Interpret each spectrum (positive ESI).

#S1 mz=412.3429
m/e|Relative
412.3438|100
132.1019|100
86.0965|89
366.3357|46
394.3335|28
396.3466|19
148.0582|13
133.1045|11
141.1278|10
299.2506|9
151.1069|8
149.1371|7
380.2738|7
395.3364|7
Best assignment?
The ion is C24H46NO4+. Likely class: Carboxylic acids and derivatives. tR 6.6 min.

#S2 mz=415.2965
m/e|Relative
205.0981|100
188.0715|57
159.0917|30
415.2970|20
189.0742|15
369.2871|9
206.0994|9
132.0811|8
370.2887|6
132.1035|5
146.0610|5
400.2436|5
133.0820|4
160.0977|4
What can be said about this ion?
Level 3: C25H38N2O3 | [M+H]+ | Trp-C14:0 or isomer | CCCCCCCCCCCCCC(=O)NC(Cc1c[nH]c2ccccc12)C(=O)O Chain isomers are possible. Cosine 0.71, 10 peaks. tR 6.7 min.

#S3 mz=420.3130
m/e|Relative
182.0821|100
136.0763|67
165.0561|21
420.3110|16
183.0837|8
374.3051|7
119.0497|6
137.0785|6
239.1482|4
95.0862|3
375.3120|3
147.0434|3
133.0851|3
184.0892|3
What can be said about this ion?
Level 3: C25H41NO4 | [M+H]+ | Tyr-C16:0 or isomer | CCCCCCCCCCCCCCCC(=O)NC(Cc1ccc(O)cc1)C(=O)O Chain isomers are possible. Belongs to Carboxylic acids and derivatives. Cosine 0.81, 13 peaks. tR 6.7 min.

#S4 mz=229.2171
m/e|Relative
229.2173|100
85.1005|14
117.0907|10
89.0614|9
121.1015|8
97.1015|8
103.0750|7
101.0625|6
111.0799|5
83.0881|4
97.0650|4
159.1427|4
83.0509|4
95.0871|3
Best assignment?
The ion is C14H29O2+. Likely class: Fatty Acyls. tR 6.8 min.

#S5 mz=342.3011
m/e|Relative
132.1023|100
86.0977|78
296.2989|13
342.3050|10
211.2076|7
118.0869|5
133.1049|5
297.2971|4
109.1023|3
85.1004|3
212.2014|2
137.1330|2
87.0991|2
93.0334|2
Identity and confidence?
C20H40NO3+; most likely C20H39NO3 as [M+H]+. No structure assigned. Likely class: Carboxylic acids and derivatives. tR 6.8 min.
Possible structures for C20H39NO3 [M+H]+ (probability): Leu-C14:0, CCCCCCCCCCCCCC(=O)NC(CC(C)C)C(=O)O, p=30%; something else, p=70%

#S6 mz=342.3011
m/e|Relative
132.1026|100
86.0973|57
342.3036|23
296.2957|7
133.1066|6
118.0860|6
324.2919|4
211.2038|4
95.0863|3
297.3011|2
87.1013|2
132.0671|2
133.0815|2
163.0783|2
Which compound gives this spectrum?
C20H40NO3+; most likely C20H39NO3 as [M+H]+. No structure assigned. Likely class: Carboxylic acids and derivatives. tR 6.9 min.
Possible structures for C20H39NO3 [M+H]+ (probability): Leu-C14:0, CCCCCCCCCCCCCC(=O)NC(CC(C)C)C(=O)O, p=30%; something else, p=70%

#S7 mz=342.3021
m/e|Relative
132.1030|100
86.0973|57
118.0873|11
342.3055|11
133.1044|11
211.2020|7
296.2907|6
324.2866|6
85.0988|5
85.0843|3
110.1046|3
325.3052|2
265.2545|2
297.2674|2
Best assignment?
C20H40NO3+; most likely C20H39NO3 as [M+H]+. No structure assigned. Likely class: Carboxylic acids and derivatives. tR 6.9 min.
Possible structures for C20H39NO3 [M+H]+ (probability): Leu-C14:0, CCCCCCCCCCCCCC(=O)NC(CC(C)C)C(=O)O, p=30%; something else, p=70%

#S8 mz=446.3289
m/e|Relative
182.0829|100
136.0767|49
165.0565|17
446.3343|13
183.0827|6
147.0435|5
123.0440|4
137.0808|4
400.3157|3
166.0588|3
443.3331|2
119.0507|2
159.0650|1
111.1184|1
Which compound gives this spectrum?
The ion is C27H44NO4+. Likely class: Carboxylic acids and derivatives. tR 6.9 min.

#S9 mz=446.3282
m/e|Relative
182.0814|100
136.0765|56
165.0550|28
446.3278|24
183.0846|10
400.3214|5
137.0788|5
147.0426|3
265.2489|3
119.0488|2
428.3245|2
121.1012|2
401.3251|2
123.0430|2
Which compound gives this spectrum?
The ion is C27H44NO4+. Likely class: Carboxylic acids and derivatives. tR 6.9 min.

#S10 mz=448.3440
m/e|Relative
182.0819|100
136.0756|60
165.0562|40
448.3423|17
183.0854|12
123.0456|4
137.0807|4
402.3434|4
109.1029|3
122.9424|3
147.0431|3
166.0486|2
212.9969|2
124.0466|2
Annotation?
The ion is C27H46NO4+. Likely class: Carboxylic acids and derivatives. tR 7.3 min.

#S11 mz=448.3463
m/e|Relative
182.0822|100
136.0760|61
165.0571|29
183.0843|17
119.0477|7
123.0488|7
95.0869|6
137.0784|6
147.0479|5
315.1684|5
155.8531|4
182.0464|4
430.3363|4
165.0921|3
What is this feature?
C27H45NO4, [M+H]+: CCCCCCCCCCCCCCCCCC(=O)NC(Cc1ccc(O)cc1)C(=O)O or an isomer (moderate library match). The spectrum does not place double bonds or branches. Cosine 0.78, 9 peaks. tR 7.3 min.

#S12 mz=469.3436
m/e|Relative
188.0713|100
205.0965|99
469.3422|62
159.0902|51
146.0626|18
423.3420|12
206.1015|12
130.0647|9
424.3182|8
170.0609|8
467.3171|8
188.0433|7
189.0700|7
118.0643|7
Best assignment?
C29H45N2O3+; most likely C29H44N2O3 as [M+H]+. No structure assigned. Likely class: Carboxylic acids and derivatives. tR 7.3 min.

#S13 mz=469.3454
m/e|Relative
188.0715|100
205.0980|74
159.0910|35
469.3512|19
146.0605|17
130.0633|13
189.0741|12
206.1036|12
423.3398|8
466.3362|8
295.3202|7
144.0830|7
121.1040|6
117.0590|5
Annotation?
The ion is C29H45N2O3+. Likely class: Carboxylic acids and derivatives. tR 7.3 min.

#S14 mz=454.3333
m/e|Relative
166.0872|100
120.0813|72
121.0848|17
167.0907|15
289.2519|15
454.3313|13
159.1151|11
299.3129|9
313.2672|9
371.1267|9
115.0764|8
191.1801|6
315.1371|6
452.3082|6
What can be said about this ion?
C29H44NO3+; most likely C29H43NO3 as [M+H]+. No structure assigned. Likely class: Carboxylic acids and derivatives. tR 7.4 min.

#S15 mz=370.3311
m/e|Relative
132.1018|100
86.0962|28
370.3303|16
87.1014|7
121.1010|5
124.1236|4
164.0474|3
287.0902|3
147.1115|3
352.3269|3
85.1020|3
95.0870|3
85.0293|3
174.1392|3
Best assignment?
C22H44NO3+; most likely C22H43NO3 as [M+H]+. No structure assigned. Likely class: Carboxylic acids and derivatives. tR 7.4 min.
Possible structures for C22H43NO3 [M+H]+ (probability): Leu-C16:0, CCCCCCCCCCCCCCCC(=O)NC(CC(C)C)C(=O)O, p=30%; N-Palmitoyl isoleucine, CCCCCCCCCCCCCCCC(=O)NC(C(=O)O)C(C)CC, p=9%; something else, p=61%

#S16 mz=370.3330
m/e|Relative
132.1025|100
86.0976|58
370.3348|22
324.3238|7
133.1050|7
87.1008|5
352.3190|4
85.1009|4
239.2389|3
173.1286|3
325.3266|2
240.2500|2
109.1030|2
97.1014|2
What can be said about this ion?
C22H44NO3+; most likely C22H43NO3 as [M+H]+. No structure assigned. Likely class: Carboxylic acids and derivatives. tR 7.4 min.
Possible structures for C22H43NO3 [M+H]+ (probability): Leu-C16:0, CCCCCCCCCCCCCCCC(=O)NC(CC(C)C)C(=O)O, p=30%; N-Palmitoyl isoleucine, CCCCCCCCCCCCCCCC(=O)NC(C(=O)O)C(C)CC, p=9%; something else, p=61%

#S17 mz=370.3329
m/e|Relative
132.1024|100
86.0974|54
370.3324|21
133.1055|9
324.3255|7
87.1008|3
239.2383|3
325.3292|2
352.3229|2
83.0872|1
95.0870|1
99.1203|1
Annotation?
[M+H]+, C22H43NO3, CCCCCCCCCCCCCCCC(=O)NC(CC(C)C)C(=O)O, Leu-C16:0 [level 2] Chain isomers are possible. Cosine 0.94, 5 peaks. tR 7.4 min.

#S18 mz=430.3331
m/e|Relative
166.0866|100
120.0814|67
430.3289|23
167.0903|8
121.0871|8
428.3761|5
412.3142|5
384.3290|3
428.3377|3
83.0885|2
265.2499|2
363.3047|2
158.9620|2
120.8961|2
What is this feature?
C27H44NO3+; most likely C27H43NO3 as [M+H]+. No structure assigned. Likely class: Carboxylic acids and derivatives. tR 7.5 min.

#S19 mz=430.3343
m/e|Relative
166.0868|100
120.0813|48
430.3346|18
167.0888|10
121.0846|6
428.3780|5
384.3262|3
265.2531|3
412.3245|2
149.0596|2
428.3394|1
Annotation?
C27H44NO3+; most likely C27H43NO3 as [M+H]+. No structure assigned. Likely class: Carboxylic acids and derivatives. tR 7.5 min.

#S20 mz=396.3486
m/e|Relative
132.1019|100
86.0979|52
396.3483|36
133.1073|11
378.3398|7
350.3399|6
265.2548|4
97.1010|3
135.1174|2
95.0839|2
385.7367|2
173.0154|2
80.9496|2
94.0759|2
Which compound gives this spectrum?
[M+H]+ of FA 18:1 amide of leucine, C24H45NO3; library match, given at the level the spectrum supports. Belongs to N-acyl amide. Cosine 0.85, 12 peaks. tR 7.5 min.

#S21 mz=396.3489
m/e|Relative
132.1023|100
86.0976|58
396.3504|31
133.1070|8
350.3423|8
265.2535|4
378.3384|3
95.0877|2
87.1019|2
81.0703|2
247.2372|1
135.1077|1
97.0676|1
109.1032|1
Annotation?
FA 18:1 amide of leucine, C24H45NO3, [M+H]+ (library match). Class: N-acyl amide. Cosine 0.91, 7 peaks. tR 7.6 min.

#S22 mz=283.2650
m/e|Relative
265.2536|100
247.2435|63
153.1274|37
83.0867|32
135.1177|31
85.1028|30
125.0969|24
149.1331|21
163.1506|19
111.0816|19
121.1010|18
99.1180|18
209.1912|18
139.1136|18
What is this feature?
The ion is C18H35O2+. tR 7.7 min.

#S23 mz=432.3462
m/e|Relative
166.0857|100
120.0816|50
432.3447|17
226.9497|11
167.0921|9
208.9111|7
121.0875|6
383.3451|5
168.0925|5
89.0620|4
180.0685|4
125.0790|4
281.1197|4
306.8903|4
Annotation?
The ion is C27H46NO3+. tR 7.9 min.

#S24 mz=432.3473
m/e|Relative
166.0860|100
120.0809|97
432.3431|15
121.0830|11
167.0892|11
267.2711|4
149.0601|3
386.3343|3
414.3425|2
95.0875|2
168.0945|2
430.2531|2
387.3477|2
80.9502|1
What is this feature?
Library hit: CCCCCCCCCCCCCCCCCC(=O)NC(Cc1ccccc1)C(=O)O; C27H45NO3; [M+H]+. The spectrum does not place double bonds or branches. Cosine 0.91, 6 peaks. tR 8.0 min.

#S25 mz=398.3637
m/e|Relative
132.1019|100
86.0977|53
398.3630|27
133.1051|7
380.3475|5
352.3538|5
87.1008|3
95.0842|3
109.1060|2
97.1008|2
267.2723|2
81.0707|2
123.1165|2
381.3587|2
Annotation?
[M+H]+ of C24H47NO3; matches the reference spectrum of CCCCCCCCCCCCCCCCCC(=O)NC(CC(C)C)C(=O)O. Chain isomers are possible. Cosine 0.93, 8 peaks. tR 8.0 min.

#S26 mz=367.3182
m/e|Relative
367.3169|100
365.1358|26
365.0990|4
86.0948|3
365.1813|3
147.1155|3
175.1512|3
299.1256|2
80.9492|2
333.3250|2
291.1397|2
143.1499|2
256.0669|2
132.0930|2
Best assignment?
No annotation. tR 8.1 min.

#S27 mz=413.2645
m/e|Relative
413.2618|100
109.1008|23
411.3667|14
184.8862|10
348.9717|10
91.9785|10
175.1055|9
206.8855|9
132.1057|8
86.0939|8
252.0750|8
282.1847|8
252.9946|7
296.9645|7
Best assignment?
Not annotated. tR 8.2 min.

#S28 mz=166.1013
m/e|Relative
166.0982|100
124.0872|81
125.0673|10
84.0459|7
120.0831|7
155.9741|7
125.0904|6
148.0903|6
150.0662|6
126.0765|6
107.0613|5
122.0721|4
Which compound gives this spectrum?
Unknown. tR 8.4 min.

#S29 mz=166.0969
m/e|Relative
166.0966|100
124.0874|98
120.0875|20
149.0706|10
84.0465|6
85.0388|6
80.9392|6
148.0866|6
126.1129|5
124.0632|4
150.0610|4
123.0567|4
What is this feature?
C8H12N3O+; most likely C8H11N3O as [M+H]+. No structure assigned. tR 8.5 min.
Possible structures for C8H11N3O [M+H]+ (probability): N-(2,4-diaminophenyl)acetamide, CC(=O)Nc1ccc(N)cc1N, p=17%; CC(=O)Nc1ccc(C)c(N)n1 (in silico), p=3%; CC(=O)Nc1nc(N)ccc1C (in silico), p=3%; something else, p=77%

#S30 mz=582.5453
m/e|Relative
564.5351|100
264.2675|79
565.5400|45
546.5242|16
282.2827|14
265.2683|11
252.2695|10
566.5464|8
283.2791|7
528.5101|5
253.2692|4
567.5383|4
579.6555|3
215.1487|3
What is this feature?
C36H72NO4+; most likely C36H71NO4 as [M+H]+. No structure assigned. Likely class: Sphingolipids. tR 8.7 min.

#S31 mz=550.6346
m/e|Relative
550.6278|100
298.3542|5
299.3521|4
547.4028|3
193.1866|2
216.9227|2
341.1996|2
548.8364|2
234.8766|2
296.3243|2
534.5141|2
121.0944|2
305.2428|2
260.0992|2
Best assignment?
Unassigned. tR 9.1 min.

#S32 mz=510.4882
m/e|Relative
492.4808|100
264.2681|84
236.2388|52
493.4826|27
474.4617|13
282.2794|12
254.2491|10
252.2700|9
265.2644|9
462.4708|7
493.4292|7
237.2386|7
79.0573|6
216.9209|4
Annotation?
Fragments are those of a ceramide. Mass fits Cer 32:1;O2, C32H63NO3, as [M+H]+. tR 9.2 min.

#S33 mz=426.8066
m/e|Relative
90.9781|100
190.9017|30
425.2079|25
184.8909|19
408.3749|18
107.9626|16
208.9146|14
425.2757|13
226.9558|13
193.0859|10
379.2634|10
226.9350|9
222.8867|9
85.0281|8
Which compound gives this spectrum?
Not annotated. tR 9.3 min.

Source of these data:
Organism: Homo sapiens
Instrument: impact
Preparation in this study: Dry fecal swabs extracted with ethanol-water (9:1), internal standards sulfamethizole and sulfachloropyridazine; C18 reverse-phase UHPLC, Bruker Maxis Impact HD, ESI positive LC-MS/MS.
Run details: material: feces; extract: ethanol-water (9:1); time: day 2; clinical group: healthy; method: C18 reverse phase, ESI positive, Maxis Impact HD
Study: Malawi Legume Study
